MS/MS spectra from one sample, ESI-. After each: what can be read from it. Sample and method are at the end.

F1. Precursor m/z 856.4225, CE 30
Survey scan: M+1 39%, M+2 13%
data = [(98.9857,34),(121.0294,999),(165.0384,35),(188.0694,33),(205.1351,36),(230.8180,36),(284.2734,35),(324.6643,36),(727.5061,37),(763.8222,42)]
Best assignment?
No confident match or formula. Eluted at 18.2 min.

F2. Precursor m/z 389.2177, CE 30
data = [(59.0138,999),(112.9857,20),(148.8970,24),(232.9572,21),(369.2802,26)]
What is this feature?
Ion formula C19H33O8-; adduct and structure open. Eluted at 18.2 min.
Peak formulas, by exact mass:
  59.0138: C2H3O2-

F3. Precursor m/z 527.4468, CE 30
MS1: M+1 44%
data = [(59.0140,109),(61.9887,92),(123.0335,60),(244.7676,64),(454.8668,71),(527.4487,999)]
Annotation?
No annotation. Eluted at 18.2 min.

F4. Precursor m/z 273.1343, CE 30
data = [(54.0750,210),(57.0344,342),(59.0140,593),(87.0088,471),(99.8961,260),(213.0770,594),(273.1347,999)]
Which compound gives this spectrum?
Ion formula C13H21O6-; adduct and structure open. Eluted at 18.3 min.
Peak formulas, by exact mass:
  57.0344: C3H5O-
  59.0140: C2H3O2-
  87.0088: C3H3O3- (loss of C10H18O3)
  213.0770: C10H13O5- (loss of C3H8O)
  273.1347: C13H21O6- precursor

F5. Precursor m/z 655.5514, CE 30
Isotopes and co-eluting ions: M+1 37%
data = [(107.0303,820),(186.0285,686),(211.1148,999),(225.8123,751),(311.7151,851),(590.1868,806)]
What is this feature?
No confident match or formula. Eluted at 18.2 min.

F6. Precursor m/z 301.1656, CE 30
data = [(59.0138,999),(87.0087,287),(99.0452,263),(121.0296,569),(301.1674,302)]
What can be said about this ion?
Ion formula C15H25O6-; adduct and structure open. Eluted at 18.2 min.
Peak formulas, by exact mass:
  59.0138: C2H3O2-
  87.0087: C3H3O3-
  99.0452: C5H7O2-
  121.0296: C7H5O2- (loss of C8H20O4)
  301.1674: C15H25O6- precursor

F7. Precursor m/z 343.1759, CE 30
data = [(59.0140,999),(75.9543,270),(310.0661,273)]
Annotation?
Ion formula C17H27O7-; adduct and structure open. Eluted at 18.3 min.
Peak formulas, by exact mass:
  59.0140: C2H3O2-

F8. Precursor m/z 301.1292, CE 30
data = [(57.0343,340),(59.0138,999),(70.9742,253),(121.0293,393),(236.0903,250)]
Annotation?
Ion formula C14H21O7-; adduct and structure open. Eluted at 18.3 min.
Peak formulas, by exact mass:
  57.0343: C3H5O-
  59.0138: C2H3O2-
  121.0293: C7H5O2- (loss of C7H16O5)

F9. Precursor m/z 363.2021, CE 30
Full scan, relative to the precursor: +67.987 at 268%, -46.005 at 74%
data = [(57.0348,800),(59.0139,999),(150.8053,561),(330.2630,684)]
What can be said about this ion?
Ion formula C17H31O8-; adduct and structure open. Eluted at 18.3 min.
Peak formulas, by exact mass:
  57.0348: C3H5O-
  59.0139: C2H3O2-

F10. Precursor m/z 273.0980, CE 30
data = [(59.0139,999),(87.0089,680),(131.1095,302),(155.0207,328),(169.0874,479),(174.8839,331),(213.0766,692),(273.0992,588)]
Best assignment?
Ion formula C12H17O7-; adduct and structure open. Eluted at 18.3 min.
Peak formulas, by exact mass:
  59.0139: C2H3O2-
  87.0089: C3H3O3- (loss of C9H14O4)
  155.0207: C3H7O7- (loss of C9H10)
  169.0874: C9H13O3- (loss of C3H4O4)
  213.0766: C10H13O5- (loss of C2H4O2)
  273.0992: C12H17O7- precursor

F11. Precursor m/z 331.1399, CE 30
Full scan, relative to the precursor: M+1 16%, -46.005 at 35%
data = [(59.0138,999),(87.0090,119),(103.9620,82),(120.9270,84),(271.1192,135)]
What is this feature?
Ion formula C15H23O8-; adduct and structure open. Eluted at 18.3 min.
Peak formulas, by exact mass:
  59.0138: C2H3O2-
  87.0090: C3H3O3-
  271.1192: C13H19O6- (loss of C2H4O2)

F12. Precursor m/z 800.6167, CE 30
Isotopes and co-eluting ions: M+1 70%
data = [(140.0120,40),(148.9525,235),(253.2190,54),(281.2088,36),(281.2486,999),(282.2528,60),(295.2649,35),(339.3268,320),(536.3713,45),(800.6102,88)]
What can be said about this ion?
PE 18:1_22:0, C45H88NO8P, [M-H]-; phosphatidylethanolamine by its class-specific fragments. Eluted at 18.3 min.
Peak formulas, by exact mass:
  148.9525: C2NO5P-•
  281.2486: C18H33O2-
  339.3268: C22H43O2-
  536.3713: C27H55NO7P-
  800.6102: C45H87NO8P- precursor

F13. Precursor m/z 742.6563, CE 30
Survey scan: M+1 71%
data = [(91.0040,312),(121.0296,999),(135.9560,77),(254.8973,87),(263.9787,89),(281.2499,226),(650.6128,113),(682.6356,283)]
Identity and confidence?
Lipid Cer 42:0;O4 (C42H85NO5, [M+CH3COO]-); chains and positions are not fixed. Eluted at 18.3 min.
Peak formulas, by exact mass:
  91.0040: C2H3O4-
  121.0296: C7H5O2-
  682.6356: C42H84NO5- (loss of C2H4O2)

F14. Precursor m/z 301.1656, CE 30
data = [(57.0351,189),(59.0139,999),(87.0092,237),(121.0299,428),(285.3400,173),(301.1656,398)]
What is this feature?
Ion formula C15H25O6-; adduct and structure open. Eluted at 18.3 min.
Peak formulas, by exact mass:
  57.0351: C3H5O-
  59.0139: C2H3O2-
  87.0092: C3H3O3-
  121.0299: C7H5O2- (loss of C8H20O4)
  301.1656: C15H25O6- precursor

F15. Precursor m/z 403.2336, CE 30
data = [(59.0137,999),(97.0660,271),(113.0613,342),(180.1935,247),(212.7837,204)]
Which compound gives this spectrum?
Ion formula C20H35O8-; adduct and structure open. Eluted at 18.3 min.
Peak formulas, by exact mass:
  59.0137: C2H3O2-
  97.0660: C6H9O-
  113.0613: C6H9O2-

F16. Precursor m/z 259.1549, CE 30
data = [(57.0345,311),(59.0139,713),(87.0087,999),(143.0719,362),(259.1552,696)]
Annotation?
Ion formula C13H23O5-; adduct and structure open. Eluted at 18.3 min.
Peak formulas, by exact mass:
  57.0345: C3H5O-
  59.0139: C2H3O2-
  87.0087: C3H3O3- (loss of C10H20O2)
  143.0719: C7H11O3- (loss of C6H12O2)
  259.1552: C13H23O5- precursor

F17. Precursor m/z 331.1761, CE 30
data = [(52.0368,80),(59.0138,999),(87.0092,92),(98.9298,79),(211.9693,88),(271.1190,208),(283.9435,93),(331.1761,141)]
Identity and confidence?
Ion formula C16H27O7-; adduct and structure open. Eluted at 18.2 min.
Peak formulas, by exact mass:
  59.0138: C2H3O2-
  87.0092: C3H3O3-
  271.1190: C13H19O6- (loss of C3H8O)
  331.1761: C16H27O7- precursor

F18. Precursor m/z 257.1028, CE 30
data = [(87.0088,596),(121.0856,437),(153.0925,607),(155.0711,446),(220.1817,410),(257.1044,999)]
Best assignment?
Ion formula C12H17O6-; adduct and structure open. Eluted at 18.3 min.
Peak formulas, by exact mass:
  87.0088: C3H3O3- (loss of C9H14O3)
  153.0925: C9H13O2- (loss of C3H4O4)
  155.0711: C8H11O3- (loss of C4H6O3)
  257.1044: C12H17O6- precursor

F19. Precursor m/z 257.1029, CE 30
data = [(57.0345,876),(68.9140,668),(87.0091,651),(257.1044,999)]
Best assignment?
Ion formula C12H17O6-; adduct and structure open. Eluted at 18.2 min.
Peak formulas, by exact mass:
  57.0345: C3H5O-
  87.0091: C3H3O3- (loss of C9H14O3)
  257.1044: C12H17O6- precursor

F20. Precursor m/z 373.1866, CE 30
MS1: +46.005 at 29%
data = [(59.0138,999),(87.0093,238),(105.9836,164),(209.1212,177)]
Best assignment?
Ion formula C18H29O8-; adduct and structure open. Eluted at 18.3 min.
Peak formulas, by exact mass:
  59.0138: C2H3O2-
  87.0093: C3H3O3-

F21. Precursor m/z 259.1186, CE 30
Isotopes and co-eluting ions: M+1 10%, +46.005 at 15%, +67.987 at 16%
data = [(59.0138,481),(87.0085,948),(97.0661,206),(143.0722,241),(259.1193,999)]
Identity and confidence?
Ion formula C12H19O6-; adduct and structure open. Eluted at 18.3 min.
Peak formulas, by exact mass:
  59.0138: C2H3O2-
  87.0085: C3H3O3- (loss of C9H16O3)
  97.0661: C6H9O- (loss of C6H10O5)
  143.0722: C7H11O3- (loss of C5H8O3)
  259.1193: C12H19O6- precursor

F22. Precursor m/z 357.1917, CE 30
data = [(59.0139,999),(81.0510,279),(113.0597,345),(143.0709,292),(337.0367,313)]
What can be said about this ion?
Ion formula C18H29O7-; adduct and structure open. Eluted at 18.2 min.
Peak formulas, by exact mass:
  59.0139: C2H3O2-
  143.0709: C7H11O3-

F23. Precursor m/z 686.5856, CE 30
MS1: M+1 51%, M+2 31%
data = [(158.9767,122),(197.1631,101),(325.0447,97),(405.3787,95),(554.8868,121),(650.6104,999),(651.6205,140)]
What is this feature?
Ion formula C41H81ClNO4-; adduct and structure open. Another ion of the same compound would help confirm this. Eluted at 18.3 min.
Peak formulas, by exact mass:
  650.6104: C41H80NO4- (loss of HCl)

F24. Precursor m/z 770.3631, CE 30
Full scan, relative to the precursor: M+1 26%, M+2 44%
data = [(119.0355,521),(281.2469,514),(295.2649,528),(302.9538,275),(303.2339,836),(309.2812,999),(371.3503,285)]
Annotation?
Unknown. Eluted at 18.2 min.

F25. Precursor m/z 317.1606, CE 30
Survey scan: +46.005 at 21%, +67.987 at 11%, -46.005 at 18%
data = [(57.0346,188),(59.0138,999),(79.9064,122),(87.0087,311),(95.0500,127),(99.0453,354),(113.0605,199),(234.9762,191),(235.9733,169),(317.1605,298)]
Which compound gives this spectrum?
Ion formula C15H25O7-; adduct and structure open. Eluted at 18.3 min.
Peak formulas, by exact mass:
  57.0346: C3H5O-
  59.0138: C2H3O2-
  87.0087: C3H3O3-
  95.0500: C6H7O-
  99.0453: C5H7O2-
  113.0605: C6H9O2-
  317.1605: C15H25O7- precursor

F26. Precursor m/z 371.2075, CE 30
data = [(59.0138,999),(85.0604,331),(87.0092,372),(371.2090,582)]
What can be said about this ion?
Ion formula C19H31O7-; adduct and structure open. Eluted at 18.2 min.
Peak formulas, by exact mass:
  59.0138: C2H3O2-
  87.0092: C3H3O3-
  371.2090: C19H31O7- precursor

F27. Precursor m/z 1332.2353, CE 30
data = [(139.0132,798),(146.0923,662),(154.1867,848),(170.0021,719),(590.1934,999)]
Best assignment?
No confident match or formula. Eluted at 18.3 min.

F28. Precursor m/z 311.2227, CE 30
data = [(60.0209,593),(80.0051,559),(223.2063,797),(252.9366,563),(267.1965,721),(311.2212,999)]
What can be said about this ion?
Ion formula C18H31O4-; adduct and structure open. Eluted at 18.3 min.
Peak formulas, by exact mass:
  223.2063: C15H27O- (loss of C3H4O3)
  267.1965: C16H27O3- (loss of C2H4O)
  311.2212: C18H31O4- precursor

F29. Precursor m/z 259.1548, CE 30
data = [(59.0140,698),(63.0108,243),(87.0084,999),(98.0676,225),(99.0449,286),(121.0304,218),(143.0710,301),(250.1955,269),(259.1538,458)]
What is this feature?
Ion formula C13H23O5-; adduct and structure open. Eluted at 18.2 min.
Peak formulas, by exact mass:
  59.0140: C2H3O2-
  87.0084: C3H3O3- (loss of C10H20O2)
  99.0449: C5H7O2- (loss of C8H16O3)
  121.0304: C7H5O2- (loss of C6H18O3)
  143.0710: C7H11O3- (loss of C6H12O2)
  259.1538: C13H23O5- precursor

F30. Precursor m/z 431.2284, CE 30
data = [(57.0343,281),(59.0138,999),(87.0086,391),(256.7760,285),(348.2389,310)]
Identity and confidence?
Ion formula C21H35O9-; adduct and structure open. Eluted at 18.2 min.
Peak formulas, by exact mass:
  57.0343: C3H5O-
  59.0138: C2H3O2-
  87.0086: C3H3O3-

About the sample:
Source: Caenorhabditis elegans
Acquired on: Thermo Orbitrap ID-X Tribrid
Study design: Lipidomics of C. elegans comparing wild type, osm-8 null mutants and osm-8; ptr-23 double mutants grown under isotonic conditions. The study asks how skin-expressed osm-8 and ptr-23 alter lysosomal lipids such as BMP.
Time: day 1 adult
Material: whole worms (day 1 adults)
Method: negative mode lipidomics, C18
Medium: NGM plates with OP50, 51 mM NaCl
Genotype: osm-8(dr170) mutant
Title: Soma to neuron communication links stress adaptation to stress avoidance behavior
